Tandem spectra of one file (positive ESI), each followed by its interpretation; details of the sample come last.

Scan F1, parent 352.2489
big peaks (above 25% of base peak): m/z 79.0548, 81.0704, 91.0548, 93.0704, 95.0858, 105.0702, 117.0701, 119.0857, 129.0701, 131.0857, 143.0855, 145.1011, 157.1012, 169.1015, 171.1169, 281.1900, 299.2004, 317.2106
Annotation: Likely formula C20H30O4 ([M+NH4]+, ion C20H34NO4+). Retention time: 5.3 min.
Peak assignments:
- 79.0548 C6H7+
- 81.0704 C6H9+
- 91.0548 C7H7+
- 93.0704 C7H9+
- 95.0858 C7H11+
- 105.0702 C8H9+
- 117.0701 C9H9+
- 119.0857 C9H11+
- 129.0701 C10H9+
- 131.0857 C10H11+
- 143.0855 C11H11+
- 145.1011 C11H13+
- 157.1012 C12H13+ (C8H21NO4 lost)
- 169.1015 C13H13+ (C7H21NO4 lost)
- 171.1169 C13H15+ (C7H19NO4 lost)
- 281.1900 C20H25O+ (H9NO3 lost)
- 299.2004 C20H27O2+ (2 H2O + NH3 lost)
- 317.2106 C20H29O3+ (H2O + NH3 lost)

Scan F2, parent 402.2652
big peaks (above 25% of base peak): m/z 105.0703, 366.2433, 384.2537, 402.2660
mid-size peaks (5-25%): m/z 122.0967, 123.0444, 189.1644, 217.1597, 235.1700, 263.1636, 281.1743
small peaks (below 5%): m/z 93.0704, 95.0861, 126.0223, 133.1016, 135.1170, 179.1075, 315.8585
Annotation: Tentative composition C24H36NO4+. Retention time: 5.6 min.
Peak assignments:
- 93.0704 C7H9+
- 105.0703 C8H9+
- 122.0967 C8H12N+
- 123.0444 C7H7O2+
- 179.1075 C11H15O2+
- 189.1644 C14H21+
- 217.1597 C15H21O+ (C9H15NO3 lost)
- 235.1700 C15H23O2+ (C9H13NO2 lost)
- 263.1636 C16H23O3+ (C8H13NO lost)
- 281.1743 C16H25O4+ (C8H11N lost)
- 366.2433 C24H32NO2+ (2 H2O lost)
- 384.2537 C24H34NO3+ (H2O lost)
- 402.2660 C24H36NO4+ precursor

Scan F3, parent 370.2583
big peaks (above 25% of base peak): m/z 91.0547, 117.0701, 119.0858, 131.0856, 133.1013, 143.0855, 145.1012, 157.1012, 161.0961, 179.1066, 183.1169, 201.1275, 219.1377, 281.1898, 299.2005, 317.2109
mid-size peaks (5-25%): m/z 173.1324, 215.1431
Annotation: Likely formula C20H32O5 ([M+NH4]+, ion C20H36NO5+). Retention time: 4.5 min.
Peak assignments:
- 91.0547 C7H7+
- 117.0701 C9H9+
- 119.0858 C9H11+
- 131.0856 C10H11+
- 133.1013 C10H13+
- 143.0855 C11H11+
- 145.1012 C11H13+
- 157.1012 C12H13+
- 161.0961 C11H13O+
- 173.1324 C13H17+ (C7H19NO5 lost)
- 179.1066 C11H15O2+ (C9H21NO3 lost)
- 183.1169 C14H15+ (C6H21NO5 lost)
- 201.1275 C14H17O+ (C6H19NO4 lost)
- 281.1898 C20H25O+ (H11NO4 lost)
- 299.2005 C20H27O2+ (H9NO3 lost)
- 317.2109 C20H29O3+ (2 H2O + NH3 lost)

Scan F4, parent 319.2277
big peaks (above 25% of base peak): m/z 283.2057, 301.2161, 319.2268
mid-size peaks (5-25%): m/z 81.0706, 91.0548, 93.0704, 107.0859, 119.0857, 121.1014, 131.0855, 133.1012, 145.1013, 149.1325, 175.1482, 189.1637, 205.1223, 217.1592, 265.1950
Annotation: The ion is C20H31O3+. Retention time: 5.3 min.
Peak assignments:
- 81.0706 C6H9+
- 91.0548 C7H7+
- 93.0704 C7H9+
- 107.0859 C8H11+
- 119.0857 C9H11+
- 121.1014 C9H13+ (C11H18O3 lost)
- 131.0855 C10H11+ (C10H20O3 lost)
- 133.1012 C10H13+ (C10H18O3 lost)
- 145.1013 C11H13+ (C9H18O3 lost)
- 149.1325 C11H17+ (C9H14O3 lost)
- 175.1482 C13H19+ (C7H12O3 lost)
- 189.1637 C14H21+ (C6H10O3 lost)
- 205.1223 C13H17O2+ (C7H14O lost)
- 217.1592 C15H21O+ (C5H10O2 lost)
- 265.1950 C20H25+ (3 H2O lost)
- 283.2057 C20H27O+ (2 H2O lost)
- 301.2161 C20H29O2+ (H2O lost)
- 319.2268 C20H31O3+ precursor

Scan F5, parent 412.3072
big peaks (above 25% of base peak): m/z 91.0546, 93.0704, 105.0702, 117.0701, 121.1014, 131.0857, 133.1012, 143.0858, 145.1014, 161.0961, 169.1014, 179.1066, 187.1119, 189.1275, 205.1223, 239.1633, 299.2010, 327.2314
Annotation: Likely formula C23H38O5 ([M+NH4]+, ion C23H42NO5+). Class: Fatty Acyls. Retention time: 5.6 min.
Peak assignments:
- 91.0546 C7H7+
- 93.0704 C7H9+
- 105.0702 C8H9+
- 117.0701 C9H9+
- 121.1014 C9H13+
- 131.0857 C10H11+
- 133.1012 C10H13+
- 143.0858 C11H11+
- 145.1014 C11H13+
- 161.0961 C11H13O+
- 169.1014 C13H13+
- 179.1066 C11H15O2+
- 187.1119 C13H15O+
- 189.1275 C13H17O+
- 205.1223 C13H17O2+
- 239.1633 C14H23O3+ (C9H19NO2 lost)
- 299.2010 C20H27O2+ (C3H15NO3 lost)
- 327.2314 C22H31O2+ (CH11NO3 lost)

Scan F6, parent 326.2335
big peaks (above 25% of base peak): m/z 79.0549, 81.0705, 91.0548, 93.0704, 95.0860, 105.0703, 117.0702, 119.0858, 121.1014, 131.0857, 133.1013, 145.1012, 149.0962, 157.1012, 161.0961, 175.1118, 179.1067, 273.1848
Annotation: Likely formula C18H28O4 ([M+NH4]+, ion C18H32NO4+). Retention time: 5.2 min.
Peak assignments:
- 79.0549 C6H7+
- 81.0705 C6H9+
- 91.0548 C7H7+
- 93.0704 C7H9+
- 95.0860 C7H11+
- 105.0703 C8H9+
- 117.0702 C9H9+
- 119.0858 C9H11+
- 121.1014 C9H13+
- 131.0857 C10H11+ (C8H21NO4 lost)
- 133.1013 C10H13+ (C8H19NO4 lost)
- 145.1012 C11H13+ (C7H19NO4 lost)
- 149.0962 C10H13O+ (C8H19NO3 lost)
- 157.1012 C12H13+ (C6H19NO4 lost)
- 161.0961 C11H13O+ (C7H19NO3 lost)
- 175.1118 C12H15O+ (C6H17NO3 lost)
- 179.1067 C11H15O2+ (C7H17NO2 lost)
- 273.1848 C18H25O2+ (2 H2O + NH3 lost)

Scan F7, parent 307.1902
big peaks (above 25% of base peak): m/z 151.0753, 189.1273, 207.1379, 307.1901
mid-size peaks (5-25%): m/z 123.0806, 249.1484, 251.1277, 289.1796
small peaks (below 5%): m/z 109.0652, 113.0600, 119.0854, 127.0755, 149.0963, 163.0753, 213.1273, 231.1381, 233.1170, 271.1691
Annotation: The ion is C18H27O4+. Retention time: 4.0 min.
Peak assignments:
- 109.0652 C7H9O+ (C11H18O3 lost)
- 123.0806 C8H11O+ (C10H16O3 lost)
- 127.0755 C7H11O2+ (C11H16O2 lost)
- 151.0753 C9H11O2+ (C9H16O2 lost)
- 189.1273 C13H17O+ (C5H10O3 lost)
- 207.1379 C13H19O2+ (C5H8O2 lost)
- 249.1484 C15H21O3+ (C3H6O lost)
- 251.1277 C14H19O4+ (C4H8 lost)
- 289.1796 C18H25O3+ (H2O lost)
- 307.1901 C18H27O4+ precursor

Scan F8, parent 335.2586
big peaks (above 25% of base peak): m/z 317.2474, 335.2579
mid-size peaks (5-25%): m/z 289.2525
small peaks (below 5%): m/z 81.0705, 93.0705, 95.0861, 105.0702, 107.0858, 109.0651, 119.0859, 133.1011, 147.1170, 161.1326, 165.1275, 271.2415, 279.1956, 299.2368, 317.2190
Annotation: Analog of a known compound (COC(=O)CCC(C)C1CCC2C3CC(=O)C4CC(O)CCC4(C)C3CCC12C); mass difference -70.0419, -C4H6O. Ion C21H35O3+, neutral C21H34O3. Treat the relationship as a lead only. Retention time: 5.7 min.
Peak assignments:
- 81.0705 C6H9+
- 93.0705 C7H9+
- 95.0861 C7H11+
- 105.0702 C8H9+
- 107.0858 C8H11+
- 109.0651 C7H9O+
- 119.0859 C9H11+
- 133.1011 C10H13+
- 147.1170 C11H15+ (C10H20O3 lost)
- 161.1326 C12H17+ (C9H18O3 lost)
- 317.2474 C21H33O2+ (H2O lost)
- 335.2579 C21H35O3+ precursor

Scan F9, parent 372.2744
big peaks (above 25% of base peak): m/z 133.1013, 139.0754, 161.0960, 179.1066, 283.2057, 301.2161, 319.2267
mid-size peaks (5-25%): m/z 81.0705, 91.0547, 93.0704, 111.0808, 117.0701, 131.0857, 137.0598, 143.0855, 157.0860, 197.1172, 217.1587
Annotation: Likely formula C20H34O5 ([M+NH4]+, ion C20H38NO5+). Retention time: 4.8 min.
Peak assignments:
- 81.0705 C6H9+
- 91.0547 C7H7+
- 93.0704 C7H9+
- 111.0808 C7H11O+
- 117.0701 C9H9+
- 131.0857 C10H11+
- 133.1013 C10H13+
- 137.0598 C8H9O2+
- 139.0754 C8H11O2+
- 143.0855 C11H11+
- 157.0860 C8H13O3+
- 161.0960 C11H13O+
- 179.1066 C11H15O2+ (C9H23NO3 lost)
- 197.1172 C11H17O3+ (C9H21NO2 lost)
- 283.2057 C20H27O+ (H11NO4 lost)
- 301.2161 C20H29O2+ (H9NO3 lost)
- 319.2267 C20H31O3+ (2 H2O + NH3 lost)

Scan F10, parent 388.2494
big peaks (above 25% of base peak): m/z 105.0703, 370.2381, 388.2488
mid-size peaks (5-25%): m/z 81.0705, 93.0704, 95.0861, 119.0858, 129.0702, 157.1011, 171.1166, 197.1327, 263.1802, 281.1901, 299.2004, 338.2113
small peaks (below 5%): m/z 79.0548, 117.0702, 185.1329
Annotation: Tentative composition C23H34NO4+. Retention time: 5.7 min.
Peak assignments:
- 79.0548 C6H7+
- 81.0705 C6H9+
- 93.0704 C7H9+
- 95.0861 C7H11+
- 105.0703 C8H9+
- 117.0702 C9H9+
- 119.0858 C9H11+
- 129.0702 C10H9+
- 157.1011 C12H13+
- 171.1166 C13H15+
- 185.1329 C14H17+
- 197.1327 C15H17+ (C8H17NO4 lost)
- 263.1802 C20H23+ (C3H11NO4 lost)
- 281.1901 C20H25O+ (C3H9NO3 lost)
- 299.2004 C20H27O2+ (C3H7NO2 lost)
- 338.2113 C22H28NO2+ (CH6O2 lost)
- 370.2381 C23H32NO3+ (H2O lost)
- 388.2488 C23H34NO4+ precursor

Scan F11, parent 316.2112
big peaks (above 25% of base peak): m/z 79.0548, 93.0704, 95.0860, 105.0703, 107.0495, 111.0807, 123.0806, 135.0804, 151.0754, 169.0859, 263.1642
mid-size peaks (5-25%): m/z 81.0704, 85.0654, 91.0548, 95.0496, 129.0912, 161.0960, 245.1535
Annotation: Likely formula C16H26O5 ([M+NH4]+, ion C16H30NO5+). Retention time: 4.0 min.
Peak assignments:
- 79.0548 C6H7+
- 81.0704 C6H9+
- 85.0654 C5H9O+
- 91.0548 C7H7+
- 93.0704 C7H9+
- 95.0496 C6H7O+
- 95.0860 C7H11+
- 105.0703 C8H9+
- 107.0495 C7H7O+
- 111.0807 C7H11O+
- 123.0806 C8H11O+ (C8H19NO4 lost)
- 129.0912 C7H13O2+ (C9H17NO3 lost)
- 135.0804 C9H11O+ (C7H19NO4 lost)
- 151.0754 C9H11O2+ (C7H19NO3 lost)
- 161.0960 C11H13O+ (C5H17NO4 lost)
- 169.0859 C9H13O3+ (C7H17NO2 lost)
- 245.1535 C16H21O2+ (H9NO3 lost)
- 263.1642 C16H23O3+ (2 H2O + NH3 lost)

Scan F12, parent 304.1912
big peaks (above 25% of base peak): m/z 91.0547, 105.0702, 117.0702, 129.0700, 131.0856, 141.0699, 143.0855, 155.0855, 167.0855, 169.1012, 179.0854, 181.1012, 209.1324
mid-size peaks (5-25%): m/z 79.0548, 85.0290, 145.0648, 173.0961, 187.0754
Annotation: Likely formula C18H22O3 ([M+NH4]+, ion C18H26NO3+). Retention time: 5.7 min.
Peak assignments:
- 79.0548 C6H7+
- 85.0290 C4H5O2+
- 91.0547 C7H7+
- 105.0702 C8H9+ (C10H17NO3 lost)
- 117.0702 C9H9+ (C9H17NO3 lost)
- 129.0700 C10H9+ (C8H17NO3 lost)
- 131.0856 C10H11+ (C8H15NO3 lost)
- 141.0699 C11H9+ (C7H17NO3 lost)
- 143.0855 C11H11+ (C7H15NO3 lost)
- 145.0648 C10H9O+ (C8H17NO2 lost)
- 155.0855 C12H11+ (C6H15NO3 lost)
- 167.0855 C13H11+ (C5H15NO3 lost)
- 169.1012 C13H13+ (C5H13NO3 lost)
- 173.0961 C12H13O+ (C6H13NO2 lost)
- 187.0754 C12H11O2+ (C6H15NO lost)
- 209.1324 C16H17+ (C2H9NO3 lost)

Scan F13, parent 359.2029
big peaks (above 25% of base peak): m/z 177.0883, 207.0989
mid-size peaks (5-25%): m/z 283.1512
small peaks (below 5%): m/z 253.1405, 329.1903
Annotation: The ion is C14H27N6O5+. Class: Organonitrogen compounds. Retention time: 4.0 min.
Chance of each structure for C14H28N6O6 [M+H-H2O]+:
- COCN(CO)c1nc(N(COC)COC)nc(N(COC)COC)n1: 0.30
- something else: 0.70
Peak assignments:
- 177.0883 C7H9N6+ (C7H18O5 lost)
- 253.1405 C10H17N6O2+ (C4H10O3 lost)
- 283.1512 C11H19N6O3+ (C3H8O2 lost)

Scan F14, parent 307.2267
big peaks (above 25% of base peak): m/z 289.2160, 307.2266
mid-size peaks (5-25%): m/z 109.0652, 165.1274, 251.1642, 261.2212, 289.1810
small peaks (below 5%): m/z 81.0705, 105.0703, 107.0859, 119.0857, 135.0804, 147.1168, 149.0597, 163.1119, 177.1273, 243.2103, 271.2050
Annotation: The ion is C19H31O3+. Retention time: 5.0 min.
Peak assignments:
- 109.0652 C7H9O+ (C12H22O2 lost)
- 165.1274 C11H17O+ (C8H14O2 lost)
- 251.1642 C15H23O3+ (C4H8 lost)
- 261.2212 C18H29O+ (CH2O2 lost)
- 289.2160 C19H29O2+ (H2O lost)
- 307.2266 C19H31O3+ precursor

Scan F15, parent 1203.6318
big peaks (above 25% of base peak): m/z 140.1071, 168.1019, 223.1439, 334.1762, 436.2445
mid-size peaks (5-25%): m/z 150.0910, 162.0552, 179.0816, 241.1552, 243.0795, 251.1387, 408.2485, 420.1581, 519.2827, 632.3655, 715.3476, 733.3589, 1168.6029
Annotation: Not annotated. Retention time: 4.8 min.

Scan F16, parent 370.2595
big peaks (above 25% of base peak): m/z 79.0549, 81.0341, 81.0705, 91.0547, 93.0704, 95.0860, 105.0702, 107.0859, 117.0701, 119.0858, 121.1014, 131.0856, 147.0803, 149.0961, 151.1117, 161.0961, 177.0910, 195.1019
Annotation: The ion is C20H36NO5+. Retention time: 5.3 min.
Peak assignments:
- 79.0549 C6H7+
- 81.0341 C5H5O+
- 81.0705 C6H9+
- 91.0547 C7H7+
- 93.0704 C7H9+
- 95.0860 C7H11+
- 105.0702 C8H9+
- 107.0859 C8H11+
- 117.0701 C9H9+
- 119.0858 C9H11+
- 121.1014 C9H13+
- 131.0856 C10H11+
- 147.0803 C10H11O+
- 149.0961 C10H13O+
- 151.1117 C10H15O+
- 161.0961 C11H13O+
- 177.0910 C11H13O2+ (C9H23NO3 lost)
- 195.1019 C11H15O3+ (C9H21NO2 lost)

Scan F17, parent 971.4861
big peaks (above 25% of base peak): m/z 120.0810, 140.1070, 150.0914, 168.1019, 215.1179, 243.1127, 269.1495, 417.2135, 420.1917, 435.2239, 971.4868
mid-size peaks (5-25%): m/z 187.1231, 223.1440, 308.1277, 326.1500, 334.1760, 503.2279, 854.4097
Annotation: Likely formula C50H66N8O12 ([M+H]+, ion C50H67N8O12+). Class: Peptidomimetics. Retention time: 4.5 min.
Peak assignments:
- 120.0810 C8H10N+
- 140.1070 C8H14NO+
- 150.0914 C9H12NO+
- 168.1019 C9H14NO2+
- 187.1231 C12H15N2+
- 215.1179 C13H15N2O+
- 223.1440 C12H19N2O2+
- 243.1127 C14H15N2O2+
- 269.1495 C13H21N2O4+
- 308.1277 C19H18NO3+
- 326.1500 C18H20N3O3+
- 334.1760 C17H24N3O4+
- 971.4868 C50H67N8O12+ precursor

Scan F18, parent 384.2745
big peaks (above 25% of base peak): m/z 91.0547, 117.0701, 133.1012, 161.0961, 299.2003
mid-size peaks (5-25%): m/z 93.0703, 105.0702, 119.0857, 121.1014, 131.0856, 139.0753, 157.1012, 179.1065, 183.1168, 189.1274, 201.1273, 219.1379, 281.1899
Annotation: Likely formula C21H34O5 ([M+NH4]+, ion C21H38NO5+). Retention time: 5.0 min.
Peak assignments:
- 91.0547 C7H7+
- 93.0703 C7H9+
- 105.0702 C8H9+
- 117.0701 C9H9+
- 119.0857 C9H11+
- 121.1014 C9H13+
- 131.0856 C10H11+
- 133.1012 C10H13+
- 139.0753 C8H11O2+
- 157.1012 C12H13+
- 161.0961 C11H13O+
- 179.1065 C11H15O2+
- 183.1168 C14H15+
- 189.1274 C13H17O+ (C8H21NO4 lost)
- 201.1273 C14H17O+ (C7H21NO4 lost)
- 281.1899 C20H25O+ (CH13NO4 lost)
- 299.2003 C20H27O2+ (CH11NO3 lost)

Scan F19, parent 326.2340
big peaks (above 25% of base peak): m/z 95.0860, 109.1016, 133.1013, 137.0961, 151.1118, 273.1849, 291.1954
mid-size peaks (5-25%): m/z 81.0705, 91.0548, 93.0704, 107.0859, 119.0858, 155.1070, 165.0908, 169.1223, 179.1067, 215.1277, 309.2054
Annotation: Likely formula C18H28O4 ([M+NH4]+, ion C18H32NO4+). Retention time: 5.8 min.
Peak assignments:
- 81.0705 C6H9+
- 91.0548 C7H7+
- 93.0704 C7H9+
- 95.0860 C7H11+
- 107.0859 C8H11+
- 109.1016 C8H13+
- 119.0858 C9H11+
- 133.1013 C10H13+ (C8H19NO4 lost)
- 137.0961 C9H13O+ (C9H19NO3 lost)
- 151.1118 C10H15O+ (C8H17NO3 lost)
- 155.1070 C9H15O2+ (C9H17NO2 lost)
- 165.0908 C10H13O2+ (C8H19NO2 lost)
- 169.1223 C10H17O2+ (C8H15NO2 lost)
- 179.1067 C11H15O2+ (C7H17NO2 lost)
- 215.1277 C11H19O4+ (C7H13N lost)
- 273.1849 C18H25O2+ (2 H2O + NH3 lost)
- 291.1954 C18H27O3+ (H2O + NH3 lost)
- 309.2054 C18H29O4+ (NH3 lost)

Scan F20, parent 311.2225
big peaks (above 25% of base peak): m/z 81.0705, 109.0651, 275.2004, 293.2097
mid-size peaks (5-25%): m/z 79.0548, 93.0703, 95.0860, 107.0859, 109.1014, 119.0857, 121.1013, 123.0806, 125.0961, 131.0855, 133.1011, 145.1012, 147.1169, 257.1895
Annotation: The ion is C18H31O4+. Retention time: 5.4 min.
Peak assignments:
- 79.0548 C6H7+
- 81.0705 C6H9+
- 93.0703 C7H9+
- 95.0860 C7H11+
- 107.0859 C8H11+
- 109.0651 C7H9O+
- 109.1014 C8H13+
- 119.0857 C9H11+ (C9H20O4 lost)
- 121.1013 C9H13+ (C9H18O4 lost)
- 123.0806 C8H11O+ (C10H20O3 lost)
- 125.0961 C8H13O+ (C10H18O3 lost)
- 131.0855 C10H11+ (C8H20O4 lost)
- 133.1011 C10H13+ (C8H18O4 lost)
- 145.1012 C11H13+ (C7H18O4 lost)
- 147.1169 C11H15+ (C7H16O4 lost)
- 257.1895 C18H25O+ (3 H2O lost)
- 275.2004 C18H27O2+ (2 H2O lost)

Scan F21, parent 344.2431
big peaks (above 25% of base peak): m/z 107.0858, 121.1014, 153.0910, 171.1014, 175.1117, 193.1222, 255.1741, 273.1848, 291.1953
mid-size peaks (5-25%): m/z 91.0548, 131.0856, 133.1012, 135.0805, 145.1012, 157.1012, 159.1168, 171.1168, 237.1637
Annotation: Likely formula C18H30O5 ([M+NH4]+, ion C18H34NO5+). Retention time: 4.0 min.
Peak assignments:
- 91.0548 C7H7+
- 107.0858 C8H11+
- 121.1014 C9H13+
- 131.0856 C10H11+
- 133.1012 C10H13+
- 135.0805 C9H11O+
- 145.1012 C11H13+ (C7H21NO5 lost)
- 153.0910 C9H13O2+ (C9H21NO3 lost)
- 157.1012 C12H13+ (C6H21NO5 lost)
- 159.1168 C12H15+ (C6H19NO5 lost)
- 171.1014 C9H15O3+ (C9H19NO2 lost)
- 171.1168 C13H15+ (C5H19NO5 lost)
- 175.1117 C12H15O+ (C6H19NO4 lost)
- 255.1741 C18H23O+ (H11NO4 lost)
- 273.1848 C18H25O2+ (H9NO3 lost)
- 291.1953 C18H27O3+ (2 H2O + NH3 lost)

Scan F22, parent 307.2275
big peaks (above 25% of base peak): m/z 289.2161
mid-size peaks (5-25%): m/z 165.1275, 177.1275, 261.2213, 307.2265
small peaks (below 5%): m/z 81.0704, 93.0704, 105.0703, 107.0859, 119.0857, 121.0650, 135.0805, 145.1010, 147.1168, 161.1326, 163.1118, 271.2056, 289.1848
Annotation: The ion is C19H31O3+. Retention time: 5.5 min.
Peak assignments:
- 163.1118 C11H15O+ (C8H16O2 lost)
- 165.1275 C11H17O+ (C8H14O2 lost)
- 177.1275 C12H17O+ (C7H14O2 lost)
- 261.2213 C18H29O+ (CH2O2 lost)
- 271.2056 C19H27O+ (2 H2O lost)
- 289.2161 C19H29O2+ (H2O lost)
- 307.2265 C19H31O3+ precursor

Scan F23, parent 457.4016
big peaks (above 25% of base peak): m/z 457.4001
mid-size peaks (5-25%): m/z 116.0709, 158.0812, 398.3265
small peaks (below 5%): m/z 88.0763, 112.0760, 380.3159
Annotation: The ion is C26H53N2O4+. Retention time: 5.7 min.
Peak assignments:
- 88.0763 C4H10NO+
- 112.0760 C6H10NO+
- 116.0709 C5H10NO2+
- 158.0812 C7H12NO3+
- 380.3159 C23H42NO3+ (C3H11NO lost)
- 398.3265 C23H44NO4+ (C3H9N lost)
- 457.4001 C26H53N2O4+ precursor

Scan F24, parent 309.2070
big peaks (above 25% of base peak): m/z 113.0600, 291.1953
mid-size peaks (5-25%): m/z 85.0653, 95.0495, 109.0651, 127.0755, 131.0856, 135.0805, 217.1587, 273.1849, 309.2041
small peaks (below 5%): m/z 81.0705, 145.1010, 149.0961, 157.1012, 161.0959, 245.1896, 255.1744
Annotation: The ion is C18H29O4+. Retention time: 5.4 min.
Peak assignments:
- 81.0705 C6H9+
- 85.0653 C5H9O+
- 95.0495 C6H7O+
- 109.0651 C7H9O+
- 113.0600 C6H9O2+ (C12H20O2 lost)
- 127.0755 C7H11O2+ (C11H18O2 lost)
- 131.0856 C10H11+ (C8H18O4 lost)
- 135.0805 C9H11O+ (C9H18O3 lost)
- 217.1587 C15H21O+ (C3H8O3 lost)
- 273.1849 C18H25O2+ (2 H2O lost)
- 291.1953 C18H27O3+ (H2O lost)
- 309.2041 C18H29O4+ precursor

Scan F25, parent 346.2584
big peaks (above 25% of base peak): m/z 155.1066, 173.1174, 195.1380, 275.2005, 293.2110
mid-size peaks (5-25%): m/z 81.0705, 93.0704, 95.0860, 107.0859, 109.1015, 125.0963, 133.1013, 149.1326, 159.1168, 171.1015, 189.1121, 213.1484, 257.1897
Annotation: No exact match. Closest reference: FA 18:1;O3 ([M+NH4]+ 348.2744), shifted by -2.0157 (-H2). That gives C18H32O5 ([M+NH4]+). Reads as two fewer hydrogens (one more ring or double bond). Treat the relationship as a lead only. Retention time: 4.2 min.
Peak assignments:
- 107.0859 C8H11+
- 109.1015 C8H13+
- 125.0963 C8H13O+
- 133.1013 C10H13+
- 149.1326 C11H17+ (C7H19NO5 lost)
- 155.1066 C9H15O2+ (C9H21NO3 lost)
- 159.1168 C12H15+ (C6H21NO5 lost)
- 171.1015 C9H15O3+ (C9H21NO2 lost)
- 173.1174 C9H17O3+ (C9H19NO2 lost)
- 213.1484 C12H21O3+ (C6H15NO2 lost)
- 257.1897 C18H25O+ (H11NO4 lost)
- 275.2005 C18H27O2+ (H9NO3 lost)
- 293.2110 C18H29O3+ (2 H2O + NH3 lost)

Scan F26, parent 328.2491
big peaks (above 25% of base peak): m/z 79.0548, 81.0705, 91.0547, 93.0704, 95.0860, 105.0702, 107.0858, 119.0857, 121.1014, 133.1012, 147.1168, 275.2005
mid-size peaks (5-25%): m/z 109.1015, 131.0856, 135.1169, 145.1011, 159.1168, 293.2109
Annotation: Likely formula C18H30O4 ([M+NH4]+, ion C18H34NO4+). Retention time: 5.3 min.
Peak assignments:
- 79.0548 C6H7+
- 81.0705 C6H9+
- 91.0547 C7H7+
- 93.0704 C7H9+
- 95.0860 C7H11+
- 105.0702 C8H9+
- 107.0858 C8H11+
- 109.1015 C8H13+
- 119.0857 C9H11+
- 121.1014 C9H13+
- 131.0856 C10H11+ (C8H23NO4 lost)
- 133.1012 C10H13+ (C8H21NO4 lost)
- 135.1169 C10H15+ (C8H19NO4 lost)
- 145.1011 C11H13+ (C7H21NO4 lost)
- 147.1168 C11H15+ (C7H19NO4 lost)
- 159.1168 C12H15+ (C6H19NO4 lost)
- 275.2005 C18H27O2+ (2 H2O + NH3 lost)
- 293.2109 C18H29O3+ (H2O + NH3 lost)

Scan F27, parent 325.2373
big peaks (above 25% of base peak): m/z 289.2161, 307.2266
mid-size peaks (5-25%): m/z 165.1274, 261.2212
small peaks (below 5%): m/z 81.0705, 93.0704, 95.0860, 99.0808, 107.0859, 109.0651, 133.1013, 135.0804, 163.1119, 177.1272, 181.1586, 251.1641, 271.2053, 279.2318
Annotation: Likely formula C19H32O4 ([M+H]+, ion C19H33O4+). Retention time: 5.1 min.
Peak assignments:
- 165.1274 C11H17O+ (C8H16O3 lost)
- 251.1641 C15H23O3+ (C4H10O lost)
- 261.2212 C18H29O+ (CH2O2 + H2O lost)
- 289.2161 C19H29O2+ (2 H2O lost)
- 307.2266 C19H31O3+ (H2O lost)

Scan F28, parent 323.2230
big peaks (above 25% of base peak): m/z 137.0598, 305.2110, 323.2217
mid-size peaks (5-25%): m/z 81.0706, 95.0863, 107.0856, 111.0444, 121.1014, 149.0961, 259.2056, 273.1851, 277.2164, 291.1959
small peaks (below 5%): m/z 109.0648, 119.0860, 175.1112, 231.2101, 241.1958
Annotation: Likely formula C19H30O4 ([M+H]+, ion C19H31O4+). Retention time: 5.7 min.
Peak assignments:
- 81.0706 C6H9+
- 95.0863 C7H11+
- 107.0856 C8H11+
- 109.0648 C7H9O+
- 111.0444 C6H7O2+
- 119.0860 C9H11+
- 121.1014 C9H13+
- 137.0598 C8H9O2+ (C11H22O2 lost)
- 149.0961 C10H13O+ (C9H18O3 lost)
- 175.1112 C12H15O+ (C7H16O3 lost)
- 231.2101 C17H27+ (C2H4O4 lost)
- 241.1958 C18H25+ (CH6O4 lost)
- 259.2056 C18H27O+ (CH2O2 + H2O lost)
- 273.1851 C18H25O2+ (CH6O2 lost)
- 277.2164 C18H29O2+ (CH2O2 lost)
- 291.1959 C18H27O3+ (CH4O lost)
- 305.2110 C19H29O3+ (H2O lost)
- 323.2217 C19H31O4+ precursor

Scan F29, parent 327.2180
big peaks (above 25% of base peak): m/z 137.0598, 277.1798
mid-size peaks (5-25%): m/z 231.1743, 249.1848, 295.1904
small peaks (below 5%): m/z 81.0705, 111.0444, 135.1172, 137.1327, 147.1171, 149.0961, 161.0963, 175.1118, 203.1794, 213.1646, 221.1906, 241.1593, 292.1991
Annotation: Likely formula C18H30O5 ([M+H]+, ion C18H31O5+). Retention time: 5.8 min.
Chance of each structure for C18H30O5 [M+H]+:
- 11-(2-methoxy-3,4-dimethyl-5-oxofuran-2-yl)undecanoic acid, COC1(CCCCCCCCCCC(=O)O)OC(=O)C(C)=C1C: 0.41
- COC(=O)CCCCCCCCCCC1(O)OC(=O)C(C)=C1C: 0.11
- something else: 0.48
Peak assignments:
- 111.0444 C6H7O2+
- 137.0598 C8H9O2+ (C10H22O3 lost)
- 203.1794 C15H23+ (C3H8O5 lost)
- 231.1743 C16H23O+ (C2H8O4 lost)
- 249.1848 C16H25O2+ (C2H6O3 lost)
- 277.1798 C17H25O3+ (CH6O2 lost)
- 295.1904 C17H27O4+ (CH4O lost)

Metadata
Organism: Rivularia
Mass spectrometer: Q Exactive
Preparation in this study: Extract in CH2Cl2/MeOH, C18 SPE fractionation, preparative HPLC. Micro-flow UHPLC (Kinetex C18 150x1 mm) with Q Exactive, positive DDA MS/MS, 5-99% ACN gradient.
Run details: method: metabolomics LC-MS/MS, positive mode, Q Exactive
Data set: Native Metabolomics Protease Inhibitor Screening of Cyanobacteria Extracts
Tags: Functional Metabolomics, Native Metabolomics, LC-MS/MS, Protease Inhibitor
